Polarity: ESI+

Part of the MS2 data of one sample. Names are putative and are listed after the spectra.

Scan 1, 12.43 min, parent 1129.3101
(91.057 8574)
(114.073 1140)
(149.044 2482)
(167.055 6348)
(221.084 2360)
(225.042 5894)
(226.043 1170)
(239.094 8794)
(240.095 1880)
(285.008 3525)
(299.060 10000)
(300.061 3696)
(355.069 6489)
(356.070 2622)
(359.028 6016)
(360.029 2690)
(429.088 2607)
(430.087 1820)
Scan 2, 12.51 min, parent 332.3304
(91.054 3928) C7H7+
(119.085 409) C9H11+
(240.268 2190) C16H34N+ loss of C7H8
(332.330 10000) C23H42N+ precursor
Scan 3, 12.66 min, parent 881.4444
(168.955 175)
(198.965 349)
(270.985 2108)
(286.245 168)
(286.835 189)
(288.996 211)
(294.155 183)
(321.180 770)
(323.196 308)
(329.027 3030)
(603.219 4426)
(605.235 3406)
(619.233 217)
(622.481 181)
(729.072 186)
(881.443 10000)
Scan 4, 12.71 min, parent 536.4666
(79.054 634) C6H7+
(81.070 1172) C6H9+
(91.054 609) C7H7+
(93.070 731) C7H9+
(94.065 911) C6H8N+
(95.085 1161) C7H11+
(109.101 628) C8H13+
(119.085 680) C9H11+
(121.101 742)
(133.101 605)
(238.216 1293) C15H28NO+
(262.252 10000) C18H32N+
(276.268 1100) C19H34N+
(280.262 1416) C18H34NO+
(454.440 1763) C32H56N+ loss of CH6O4
(470.435 1709) C32H56NO+ loss of CH6O3
(482.434 1785) C33H56NO+ loss of 3 H2O
(500.445 1504) C33H58NO2+ loss of 2 H2O
Scan 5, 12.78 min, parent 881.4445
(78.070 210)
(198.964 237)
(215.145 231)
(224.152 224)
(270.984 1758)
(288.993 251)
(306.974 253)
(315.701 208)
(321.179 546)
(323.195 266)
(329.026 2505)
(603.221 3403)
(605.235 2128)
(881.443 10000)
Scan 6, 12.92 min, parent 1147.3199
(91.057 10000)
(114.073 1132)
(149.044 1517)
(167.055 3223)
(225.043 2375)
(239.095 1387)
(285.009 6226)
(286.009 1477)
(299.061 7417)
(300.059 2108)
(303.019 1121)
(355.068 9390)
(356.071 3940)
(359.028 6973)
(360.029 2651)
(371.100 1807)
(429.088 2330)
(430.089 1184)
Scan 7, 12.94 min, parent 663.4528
(327.077 2556)
(383.140 4172) C22H24O4P+
(439.202 6079) C26H32O4P+
(495.265 10000) C30H40O4P+
(551.327 5356) C34H48O4P+
(607.389 3279) C38H56O4P+ loss of C4H8
(663.451 888) C42H64O4P+ precursor
Scan 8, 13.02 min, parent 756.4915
(81.070 584) C6H9+
(83.085 364)
(85.101 615) C6H13+
(95.085 1415) C7H11+
(97.101 520) C7H13+
(109.101 672) C8H13+
(111.117 468) C8H15+
(123.117 365)
(191.001 352)
(211.205 1443) C14H27O+
(229.216 430) C14H29O2+
(285.241 10000) C17H33O3+
(433.298 417) C23H45O5S+
(437.220 466) C20H37O8S+
(495.440 3894) C31H59O4+
(511.255 1089) C23H43O10S+
Scan 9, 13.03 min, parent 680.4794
(327.077 1124) C18H16O4P+
(383.140 2881) C22H24O4P+
(439.202 5449) C26H32O4P+
(495.264 10000) C30H40O4P+
(551.327 5278) C34H48O4P+
(607.389 5405) C38H56O4P+ loss of C4H11N
(663.452 3174) C42H64O4P+ loss of NH3
Scan 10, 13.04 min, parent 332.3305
(91.054 3853) C7H7+
(119.085 308) C9H11+
(240.268 2363) C16H34N+ loss of C7H8
(332.330 10000) C23H42N+ precursor
Scan 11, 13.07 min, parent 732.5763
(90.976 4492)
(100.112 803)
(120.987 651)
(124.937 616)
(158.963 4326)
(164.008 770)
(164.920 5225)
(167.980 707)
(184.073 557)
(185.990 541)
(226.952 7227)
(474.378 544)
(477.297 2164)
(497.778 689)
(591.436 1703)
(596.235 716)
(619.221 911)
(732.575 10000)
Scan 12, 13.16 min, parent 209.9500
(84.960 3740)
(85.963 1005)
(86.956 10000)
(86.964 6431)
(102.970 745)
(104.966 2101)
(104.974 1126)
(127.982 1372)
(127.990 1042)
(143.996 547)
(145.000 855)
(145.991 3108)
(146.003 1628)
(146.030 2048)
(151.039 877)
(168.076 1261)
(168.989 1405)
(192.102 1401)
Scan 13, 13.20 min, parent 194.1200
(81.935 201)
(107.049 331) C7H7O+ loss of C4H9NO
(111.968 1177)
(116.948 204)
(117.956 278)
(123.970 220)
(129.956 213)
(129.979 483)
(130.017 250)
(135.044 4590) C8H7O2+ loss of C3H9N
(141.970 454)
(147.966 334)
(170.957 242)
(170.973 355)
(170.985 199)
(194.117 10000) C11H16NO2+ precursor
Scan 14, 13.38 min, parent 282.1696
(119.085 574) C9H11+
(143.085 520) C11H11+
(145.101 617)
(159.117 690)
(173.096 562) C12H13O+
(173.133 684) C13H17+
(183.117 4868) C14H15+ loss of CH9NO4
(187.111 651) C13H15O+ loss of C2H9NO3
(201.127 3418) C14H17O+ loss of CH7NO3
(205.123 530) C13H17O2+ loss of C2H7NO2
(211.111 784) C15H15O+ loss of H9NO3
(219.137 1680) C14H19O2+ loss of CH5NO2
(229.122 10000) C15H17O2+ loss of 2 H2O + NH3
(247.133 5513) C15H19O3+ loss of H2O + NH3
(247.169 685)
(265.143 9775) C15H21O4+ loss of NH3
(265.174 420)
(282.171 1349) C15H24NO4+ precursor
Scan 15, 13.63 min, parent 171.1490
(83.086 1372) C6H11+ loss of C3H8N2O
(88.952 3174)
(89.071 6558) C3H9N2O+ loss of C6H10
(93.070 448) C7H9+ loss of C2H10N2O
(97.008 332)
(97.065 337) C6H9O+ loss of C3H10N2
(106.963 761)
(107.085 803) C8H11+ loss of CH8N2O
(111.044 463)
(111.080 538) C7H11O+ loss of C2H8N2
(124.974 359)
(125.059 364)
(125.096 713) C8H13O+ loss of CH6N2
(147.945 564)
(147.970 640)
(148.018 530)
(153.091 614)
(171.149 10000) C9H19N2O+ precursor
Scan 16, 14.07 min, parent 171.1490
(79.054 389) C6H7+ loss of C3H12N2O
(83.086 1897) C6H11+ loss of C3H8N2O
(88.952 2490)
(89.071 6963) C3H9N2O+ loss of C6H10
(93.070 521) C7H9+ loss of C2H10N2O
(97.065 521) C6H9O+ loss of C3H10N2
(106.963 572)
(107.085 1156) C8H11+ loss of CH8N2O
(109.101 365) C8H13+ loss of CH6N2O
(111.044 771)
(111.080 600) C7H11O+ loss of C2H8N2
(125.060 610)
(125.096 1020) C8H13O+ loss of CH6N2
(147.944 429)
(147.969 581)
(148.018 395)
(153.091 956)
(171.149 10000) C9H19N2O+ precursor
Scan 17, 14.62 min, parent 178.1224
(88.021 596)
(91.054 1210) C7H7+ loss of C4H9NO
(113.963 326)
(119.049 4314) C8H7O+ loss of C3H9N
(131.974 473)
(141.958 174)
(149.985 232)
(150.091 188) C9H12NO+ loss of C2H4
(159.969 185)
(160.075 239)
(178.122 10000) C11H16NO+ precursor

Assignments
1 (1129.3101): No confident match or formula.
2 (332.3304): Benzyl-dimethyl-tetradecylammonium, CCCCCCCCCCCCCC[N+](C)(C)Cc1ccccc1 or a close isomer (C23H42N, [M]+). Likely class: Benzene and substituted derivatives.
Ranked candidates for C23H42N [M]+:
- Benzyl-dimethyl-tetradecylammonium, CCCCCCCCCCCCCC[N+](C)(C)Cc1ccccc1: 0.99
- not listed: 0.01
3 (881.4444): Unassigned.
4 (536.4666): [M+H]+ of Cer 33:3;O3, C33H61NO4.
5 (881.4445): Not annotated.
6 (1147.3199): Unknown.
7 (663.4528): C42H63O4P, seen as [M+H]+. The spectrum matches Tris(2,4-di-tert-butylphenyl)phosphate, CC(C)(C)c1ccc(OP(=O)(Oc2ccc(C(C)(C)C)cc2C(C)(C)C)Oc2ccc(C(C)(C)C)cc2C(C)(C)C)c(C(C)(C)C)c1 (MSI level 2).
8 (756.4915): SQDG 14:0_14:0, C37H70O12S, [M+NH4]+; sulfoquinovosyldiacylglycerol by its class-specific fragments.
9 (680.4794): Tris(2,4-di-tert-butylphenyl)phosphate, CC(C)(C)c1ccc(OP(=O)(Oc2ccc(C(C)(C)C)cc2C(C)(C)C)Oc2ccc(C(C)(C)C)cc2C(C)(C)C)c(C(C)(C)C)c1 or a close isomer (C42H63O4P, [M+NH4]+).
Ranked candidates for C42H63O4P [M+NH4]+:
- Tris(2,4-di-tert-butylphenyl)phosphate, CC(C)(C)c1ccc(OP(=O)(Oc2ccc(C(C)(C)C)cc2C(C)(C)C)Oc2ccc(C(C)(C)C)cc2C(C)(C)C)c(C(C)(C)C)c1: 0.42
- not listed: 0.58
10 (332.3305): Benzyl-dimethyl-tetradecylammonium, CCCCCCCCCCCCCC[N+](C)(C)Cc1ccccc1 or a close isomer (C23H42N, [M]+).
Ranked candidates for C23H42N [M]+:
- Benzyl-dimethyl-tetradecylammonium, CCCCCCCCCCCCCC[N+](C)(C)Cc1ccccc1: 0.99
- not listed: 0.01
11 (732.5763): Unknown.
12 (209.9500): Unassigned.
13 (194.1200): Composition C11H16NO2+; not identified further.
14 (282.1696): C15H24NO4+; most likely C15H20O4 as [M+NH4]+. No structure assigned. Likely class: Prenol lipids.
15 (171.1490): C9H19N2O+; most likely C9H18N2O as [M+H]+. No structure assigned.
16 (171.1490): C9H19N2O+; most likely C9H18N2O as [M+H]+. No structure assigned.
17 (178.1224): Composition C11H16NO+; not identified further.
Ranked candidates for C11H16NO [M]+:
- [(E)-2-(4-hydroxyphenyl)ethenyl]-trimethylazanium, C[N+](C)(C)C=Cc1ccc(O)cc1: 0.12
- trimethyl(phenacyl)azanium, C[N+](C)(C)CC(=O)c1ccccc1: 0.10
- trimethyl-(4-methylbenzoyl)azanium, Cc1ccc(C(=O)[N+](C)(C)C)cc1: 0.06
- (2-formylphenyl)methyl-trimethylazanium, C[N+](C)(C)Cc1ccccc1C=O: 0.05
- not listed: 0.67
